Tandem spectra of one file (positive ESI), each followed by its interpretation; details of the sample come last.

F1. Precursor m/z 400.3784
81.0700:31[C6H9+] 83.0856:48[C6H11+] 85.1013:19[C6H13+] 95.0855:57[C7H11+] 97.1012:68[C7H13+] 107.0855:10[C8H11+] 109.1012:66[C8H13+] 111.0805:10[C7H11O+] 111.1168:71[C8H15+] 113.0597:100[C6H9O2+] 119.0855:10[C9H11+] 121.1011:14[C9H13+] 123.1168:38[C9H15+] 125.1325:19[C9H17+] 133.1012:10[C10H13+] 135.1168:8[C10H15+] 137.0961:14[C9H13O+] 137.1324:17[C10H17+] 139.1117:29[C9H15O+] 141.0910:9[C8H13O2+] 147.1167:8[C11H15+] 151.1118:8[C10H15O+] 155.0810:8 155.1066:15[C9H15O2+] 157.1223:24[C9H17O2+] 161.1325:10[C12H17+] 165.1273:8[C11H17O+] 175.1481:7[C13H19+] 289.2885:9[C21H37+] 291.3046:15[C21H39+] 319.3358:40[C23H43+ (CH7NO3 lost)] 329.3200:38[C24H41+ (H9NO3 lost)] 337.3464:22[C23H45O+ (CH5NO2 lost)] 347.3309:56[C24H43O+ (2 H2O + NH3 lost)] 365.3418:12[C24H45O2+ (H2O + NH3 lost)] 372.0274:27
C24H50NO3+; most likely C24H46O3 as [M+NH4]+. No structure assigned. Confidence 0.98. Observed at 432 s.
Possible structures for C24H46O3 [M+NH4]+ (probability): 0.37 CC(C)CCCC(C)CCCC(C)CCCC1CCC(C(C)C(=O)O)OC1; 0.63 none of these

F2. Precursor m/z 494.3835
81.0699:22[C6H9+] 83.0857:20[C6H11+] 85.1012:22[C6H13+] 93.0698:10[C7H9+] 95.0855:50[C7H11+] 97.1012:21[C7H13+] 107.0855:24[C8H11+] 109.1012:44[C8H13+] 111.1168:13[C8H15+] 114.0549:100[C5H8NO2+] 121.1011:31[C9H13+] 123.1167:21[C9H15+] 126.0552:11[C6H8NO2+] 128.0704:9[C6H10NO2+] 135.1167:19[C10H15+] 149.1327:8[C11H17+] 152.0706:15[C8H10NO2+] 158.0448:74[C6H8NO4+] 170.0811:88[C8H12NO3+] 184.0968:9[C9H14NO3+] 204.1015:10[C12H14NO2+] 206.1175:82[C12H16NO2+] 208.0967:9[C11H14NO3+] 220.1330:9[C13H18NO2+] 224.1282:22[C12H18NO3+] 232.1335:12[C14H18NO2+] 234.1485:14[C14H20NO2+] 235.2422:10[C17H31+] 248.1280:16[C14H18NO3+] 252.1588:9[C14H22NO3+] 266.1384:44[C14H20NO4+] 289.2886:58[C21H37+] 335.3311:15[C23H43O+] 440.3521:37[C29H46NO2+ (3 H2O lost)] 458.3624:15[C29H48NO3+ (2 H2O lost)] 476.3733:94[C29H50NO4+ (H2O lost)]
C29H52NO5+; most likely C29H51NO5 as [M+H]+. No structure assigned. Confidence 0.86. Observed at 448 s.

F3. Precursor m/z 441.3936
81.0700:18[C6H9+] 83.0857:23[C6H11+] 85.1014:33[C6H13+] 93.0698:4 95.0855:26[C7H11+] 97.1014:16[C7H13+] 99.0804:23[C6H11O+] 99.1168:3 107.0854:16[C8H11+] 109.1011:24[C8H13+] 111.0803:20[C7H11O+] 111.1166:11[C8H15+] 113.0960:3 121.1011:25[C9H13+] 123.1170:14[C9H15+] 125.0961:52[C8H13O+] 135.1169:8[C10H15+] 137.0962:3 137.1321:4 139.0762:6[C8H11O2+] 139.1116:7[C9H15O+] 143.0699:6[C7H11O3+] 149.1323:6[C11H17+] 153.0912:16[C9H13O2+] 163.1475:2 167.1072:11[C10H15O2+] 171.1015:100[C9H15O3+] 177.1643:3 267.2684:3 291.3036:3 331.3357:28[C24H43+] 349.3451:15[C24H45O+ (C3H8O3 lost)] 377.3778:28[C26H49O+ (CH2O2 + H2O lost)] 387.3627:7[C27H47O+ (3 H2O lost)] 405.3727:33[C27H49O2+ (2 H2O lost)] 423.3837:13[C27H51O3+ (H2O lost)]
C27H53O4+; most likely C27H52O4 as [M+H]+. No structure assigned. Confidence 0.95. Observed at 459 s.

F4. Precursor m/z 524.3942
85.1013:21[C6H13+] 107.0490:5[C7H7O+] 113.0597:72[C6H9O2+] 121.0645:2 133.0644:3 135.0805:12[C9H11O+] 149.0961:2 163.1118:4[C11H15O+] 175.1118:5[C12H15O+] 177.1271:6[C12H17O+] 193.1225:5[C12H17O2+] 261.2211:100[C18H29O+] 319.2615:8[C21H35O2+]
Ion formula C30H54NO6+; adduct and structure open. Confidence 0.97. Observed at 438 s.

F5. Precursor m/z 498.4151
81.0700:25[C6H9+] 83.0856:24[C6H11+] 85.1012:27[C6H13+] 90.0549:33[C3H8NO2+] 93.0700:13[C7H9+] 95.0856:52[C7H11+] 97.1010:28[C7H13+] 99.0808:15[C6H11O+] 107.0856:26[C8H11+] 109.1012:59[C8H13+] 111.0804:73[C7H11O+] 111.1170:18[C8H15+] 121.1010:33[C9H13+] 123.1169:26[C9H15+] 125.0961:31[C8H13O+] 127.1120:9[C8H15O+] 135.1168:17[C10H15+] 137.0959:10[C9H13O+] 139.1118:4[C9H15O+] 149.1327:9[C11H17+] 153.0911:29[C9H13O2+] 154.1224:14[C9H16NO+] 200.1281:26[C10H18NO3+] 242.1385:98[C12H20NO4+] 261.2566:4[C19H33+] 263.2722:8[C19H35+] 317.3204:35[C23H41+] 335.3300:22[C23H43O+] 345.3509:20[C25H45+] 363.3617:39[C25H47O+] 373.3467:18[C26H45O+] 391.3575:43[C26H47O2+] 434.4002:10[C28H52NO2+ (CH2O2 + H2O lost)] 457.3262:10 462.3943:30[C29H52NO3+ (2 H2O lost)] 480.4051:100[C29H54NO4+ (H2O lost)]
C29H56NO5+; most likely C29H55NO5 as [M+H]+. No structure assigned. Confidence 0.92. Observed at 435 s.

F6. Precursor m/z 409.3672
81.0700:50[C6H9+] 83.0856:57[C6H11+] 85.1012:99[C6H13+] 93.0698:27[C7H9+] 95.0492:24[C6H7O+] 95.0855:100[C7H11+] 97.0648:34[C6H9O+] 97.1012:52[C7H13+] 99.0804:44[C6H11O+] 99.1167:13[C7H15+] 107.0855:96[C8H11+] 109.1012:78[C8H13+] 111.0804:60[C7H11O+] 111.1168:30[C8H15+] 121.1011:78[C9H13+] 123.0804:14[C8H11O+] 123.1168:36[C9H15+] 125.0961:65[C8H13O+] 135.1168:28[C10H15+] 137.1324:13[C10H17+] 139.0754:17[C8H11O2+] 143.0703:16[C7H11O3+] 149.1325:18[C11H17+] 153.0910:52[C9H13O2+] 157.0860:77[C8H13O3+] 163.1482:15[C12H19+] 167.1068:17[C10H15O2+] 171.1015:62[C9H15O3+] 317.3202:32[C23H41+ (C3H8O3 lost)] 331.3354:28[C24H43+ (C2H6O3 lost)] 335.3301:16[C23H43O+ (C3H6O2 lost)] 345.3523:16[C25H45+ (CH2O2 + H2O lost)] 363.3623:89[C25H47O+ (CH2O2 lost)] 373.3465:21[C26H45O+ (2 H2O lost)] 391.3571:80[C26H47O2+ (H2O lost)] 409.3676:65[C26H49O3+ precursor]
Ion formula C26H49O3+; adduct and structure open. Confidence 0.98. Observed at 449 s.

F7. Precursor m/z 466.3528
85.1013:17[C6H13+] 95.0856:2 107.0492:5[C7H7O+] 113.0597:100[C6H9O2+] 114.0549:3 121.0648:3 133.0650:2 135.0805:13[C9H11O+] 149.0959:2 158.0453:2 163.1118:3 170.0813:3 175.1120:3 177.1277:3 193.1225:5[C12H17O2+] 206.1175:3 261.2213:77[C18H29O+] 319.2629:6[C21H35O2+] 447.3480:2 448.3389:5
C27H48NO5+; most likely C27H44O5 as [M+NH4]+. No structure assigned. Confidence 0.96. Observed at 429 s.

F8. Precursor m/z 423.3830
81.0700:28[C6H9+] 83.0856:32[C6H11+] 85.1013:63[C6H13+] 93.0698:9[C7H9+] 95.0855:48[C7H11+] 97.1012:33[C7H13+] 99.0804:36[C6H11O+] 99.1167:10[C7H15+] 107.0855:33[C8H11+] 109.1012:58[C8H13+] 111.0805:33[C7H11O+] 111.1167:25[C8H15+] 113.0961:8[C7H13O+] 113.1322:6[C8H17+] 121.1012:50[C9H13+] 123.1169:27[C9H15+] 125.0961:62[C8H13O+] 135.1167:21[C10H15+] 137.0962:10[C9H13O+] 137.1328:10[C10H17+] 139.1113:10[C9H15O+] 143.0701:15[C7H11O3+] 149.1327:11[C11H17+] 153.0911:16[C9H13O2+] 155.1794:7[C11H23+] 163.1477:12[C12H19+] 167.1070:15[C10H15O2+] 171.1016:100[C9H15O3+] 177.1641:6[C13H21+] 331.3355:45[C24H43+ (C3H8O3 lost)] 349.3467:19[C24H45O+ (C3H6O2 lost)] 359.3676:11[C26H47+ (CH2O2 + H2O lost)] 377.3775:69[C26H49O+ (CH2O2 lost)] 387.3611:13[C27H47O+ (2 H2O lost)] 405.3721:61[C27H49O2+ (H2O lost)] 423.3836:25[C27H51O3+ precursor]
Ion formula C27H51O3+; adduct and structure open. Confidence 0.93. Observed at 459 s.

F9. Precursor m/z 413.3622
81.0701:14[C6H9+] 83.0856:29[C6H11+] 85.1012:37[C6H13+] 93.0699:11[C7H9+] 95.0854:29[C7H11+] 97.0647:3 97.1012:21[C7H13+] 99.0803:26[C6H11O+] 107.0856:23[C8H11+] 109.1012:37[C8H13+] 111.0804:30[C7H11O+] 111.1170:12[C8H15+] 121.1011:29[C9H13+] 123.1167:17[C9H15+] 125.0961:64[C8H13O+] 135.1169:12[C10H15+] 137.0965:3 139.1124:4 143.0705:3 149.1328:8[C11H17+] 153.0909:16[C9H13O2+] 157.0856:4 163.1477:3 167.1067:9[C10H15O2+] 171.0054:3 171.1016:100[C9H15O3+] 177.1644:4 191.1788:3 301.1422:19 303.3039:28[C22H39+] 321.3143:13[C22H41O+ (C3H8O3 lost)] 331.3356:3 349.3471:35[C24H45O+ (CH2O2 + H2O lost)] 359.3307:5[C25H43O+ (3 H2O lost)] 377.3412:34[C25H45O2+ (2 H2O lost)] 395.3517:16[C25H47O3+ (H2O lost)]
C25H49O4+; most likely C25H48O4 as [M+H]+. No structure assigned. Confidence 0.94. Observed at 437 s.

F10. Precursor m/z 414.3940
81.0702:36[C6H9+] 83.0857:51[C6H11+] 85.1013:26[C6H13+] 91.9109:7 95.0855:50[C7H11+] 97.1013:66[C7H13+] 107.0855:10[C8H11+] 109.1012:81[C8H13+] 111.0804:20[C7H11O+] 111.1168:78[C8H15+] 113.0597:100[C6H9O2+] 119.0857:12[C9H11+] 121.1010:8[C9H13+] 123.1167:47[C9H15+] 125.1324:26[C9H17+] 127.0745:6[C7H11O2+] 127.1122:6[C8H15O+] 137.1328:21[C10H17+] 139.1118:42[C9H15O+] 141.0911:6[C8H13O2+] 147.1163:8[C11H15+] 151.1115:10[C10H15O+] 155.1067:23[C9H15O2+] 157.1227:37[C9H17O2+] 161.1329:6[C12H17+] 169.1227:7[C10H17O2+] 289.2864:6 291.2721:6 291.3040:33 319.3355:53[C23H43+ (C2H9NO3 lost)] 329.3206:58[C24H41+ (CH11NO3 lost)] 337.3483:39[C23H45O+ (C2H7NO2 lost)] 347.3312:98[C24H43O+ (CH9NO2 lost)] 365.3430:37[C24H45O2+ (CH7NO lost)] 404.6932:6 414.3902:10[C25H52NO3+ precursor]
C25H52NO3+; most likely C25H48O3 as [M+NH4]+. No structure assigned. Confidence 0.99. Observed at 433 s.

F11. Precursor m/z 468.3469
149.0960:3 164.0705:14[C9H10NO2+] 177.1275:7[C12H17O+] 205.1587:100[C14H21O+] 276.1955:87[C17H26NO2+] 468.3472:16[C30H46NO3+ precursor]
C30H46NO3+; most likely C30H45NO3 as [M+H]+. No structure assigned. Likely class: Benzene and substituted derivatives. Confidence 0.94. Observed at 447 s.

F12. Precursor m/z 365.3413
81.0701:27[C6H9+] 83.0856:22[C6H11+] 85.1013:40[C6H13+] 93.0698:15[C7H9+] 95.0855:100[C7H11+] 97.1011:22[C7H13+] 99.0804:26[C6H11O+] 107.0856:19[C8H11+] 109.1013:56[C8H13+] 111.0805:25[C7H11O+] 111.1169:16[C8H15+] 113.0961:22[C7H13O+] 121.1012:33[C9H13+] 123.1167:36[C9H15+] 125.0963:4 125.1326:7[C9H17+] 127.1119:4 133.1013:8[C10H13+] 135.1166:15[C10H15+] 137.0958:18[C9H13O+] 137.1324:11[C10H17+] 139.1116:3 149.1323:7[C11H17+] 151.1121:7[C10H15O+] 155.1068:35[C9H15O2+] 161.1319:3 163.1481:7[C12H19+] 193.1954:7[C14H25+] 233.2273:4 289.2888:47[C21H37+ (C3H8O2 lost)] 305.3186:6[C22H41+ (C2H4O2 lost)] 307.2993:31[C21H39O+ (C3H6O lost)] 323.3305:42[C22H43O+ (C2H2O lost)] 329.3219:11[C24H41+ (2 H2O lost)] 347.3312:6[C24H43O+ (H2O lost)] 365.3421:25[C24H45O2+ precursor]
Ion formula C24H45O2+; adduct and structure open. Confidence 1.00. Observed at 442 s.

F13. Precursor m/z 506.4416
81.0701:8[C6H9+] 83.0857:20[C6H11+] 85.1013:4[C6H13+] 89.0598:100 95.0856:10[C7H11+] 97.1012:26[C7H13+] 107.0703:3 109.1012:7[C8H13+] 111.1169:14[C8H15+] 123.1170:3 125.1326:4[C9H17+] 133.0860:68 137.1327:2 151.0963:5[C6H15O4+] 171.1018:3 177.1122:13 195.1227:5[C8H19O5+] 239.1490:28[C10H23O6+] 339.3262:3 447.3481:3 489.4153:23[C28H57O6+ (NH3 lost)]
C28H60NO6+; most likely C28H56O6 as [M+NH4]+. No structure assigned. Confidence 0.98. Observed at 426 s.
Possible structures for C28H56O6 [M+NH4]+ (probability): 0.49 CCCCCCCCC=CCCCCCCCCOCCOCCOCCOCCOCCO; 0.51 none of these

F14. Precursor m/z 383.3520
81.0700:22[C6H9+] 83.0856:19[C6H11+] 85.1013:27[C6H13+] 93.0699:12[C7H9+] 95.0855:100[C7H11+] 97.0648:5[C6H9O+] 97.1012:19[C7H13+] 99.0804:24[C6H11O+] 107.0855:19[C8H11+] 109.1012:42[C8H13+] 111.0804:22[C7H11O+] 111.1167:11[C8H15+] 113.0960:26[C7H13O+] 119.0856:5[C9H11+] 121.1012:27[C9H13+] 123.1169:28[C9H15+] 125.1328:5[C9H17+] 127.1118:4[C8H15O+] 133.1014:6[C10H13+] 135.1168:12[C10H15+] 137.0961:23[C9H13O+] 137.1323:10[C10H17+] 139.1117:5[C9H15O+] 149.1323:9[C11H17+] 151.1120:6[C10H15O+] 155.1066:71[C9H15O2+] 163.1479:7[C12H19+] 175.1480:5[C13H19+] 249.2580:5[C18H33+] 289.2885:48[C21H37+ (C3H10O3 lost)] 305.3199:4[C22H41+ (C2H6O3 lost)] 307.2989:27[C21H39O+ (C3H8O2 lost)] 323.3307:25[C22H43O+ (C2H4O2 lost)] 329.3200:19[C24H41+ (3 H2O lost)] 347.3304:6[C24H43O+ (2 H2O lost)] 365.3415:29[C24H45O2+ (H2O lost)]
C24H47O3+; most likely C24H46O3 as [M+H]+. No structure assigned. Confidence 0.78. Observed at 441 s.

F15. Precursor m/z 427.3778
81.0700:26[C6H9+] 83.0856:35[C6H11+] 85.1012:55[C6H13+] 93.0699:17[C7H9+] 95.0492:11[C6H7O+] 95.0855:50[C7H11+] 97.0648:34[C6H9O+] 97.1012:32[C7H13+] 99.0804:31[C6H11O+] 99.1168:8[C7H15+] 107.0855:56[C8H11+] 109.1012:46[C8H13+] 111.0804:55[C7H11O+] 111.1168:18[C8H15+] 121.1011:43[C9H13+] 123.1168:21[C9H15+] 125.0960:57[C8H13O+] 125.1323:7[C9H17+] 135.1168:16[C10H15+] 137.1323:8[C10H17+] 139.0753:18[C8H11O2+] 149.1326:9[C11H17+] 153.0909:43[C9H13O2+] 157.0860:100[C8H13O3+] 163.1479:10[C12H19+] 167.1067:15[C10H15O2+] 171.1015:95[C9H15O3+] 317.3199:24[C23H41+] 331.3354:19[C24H43+ (C2H8O4 lost)] 335.3297:13[C23H43O+ (C3H8O3 lost)] 345.3513:8[C25H45+ (CH6O4 lost)] 349.3470:9[C24H45O+ (C2H6O3 lost)] 363.3621:43[C25H47O+ (CH2O2 + H2O lost)] 373.3464:14[C26H45O+ (3 H2O lost)] 391.3571:57[C26H47O2+ (2 H2O lost)] 409.3677:44[C26H49O3+ (H2O lost)]
C26H51O4+; most likely C26H50O4 as [M+H]+. No structure assigned. Confidence 0.93. Observed at 449 s.

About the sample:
Organism or sample type: Homo sapiens
Mass spectrometer: Q Exactive
Preparation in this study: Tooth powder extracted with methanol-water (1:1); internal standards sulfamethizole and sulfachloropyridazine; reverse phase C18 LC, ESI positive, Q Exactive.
Extract: methanol-water (1:1)
Method: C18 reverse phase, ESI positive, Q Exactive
Material: tooth powder
Clinical group: no disease reported
Title: phase2 1000 teeth
Accession: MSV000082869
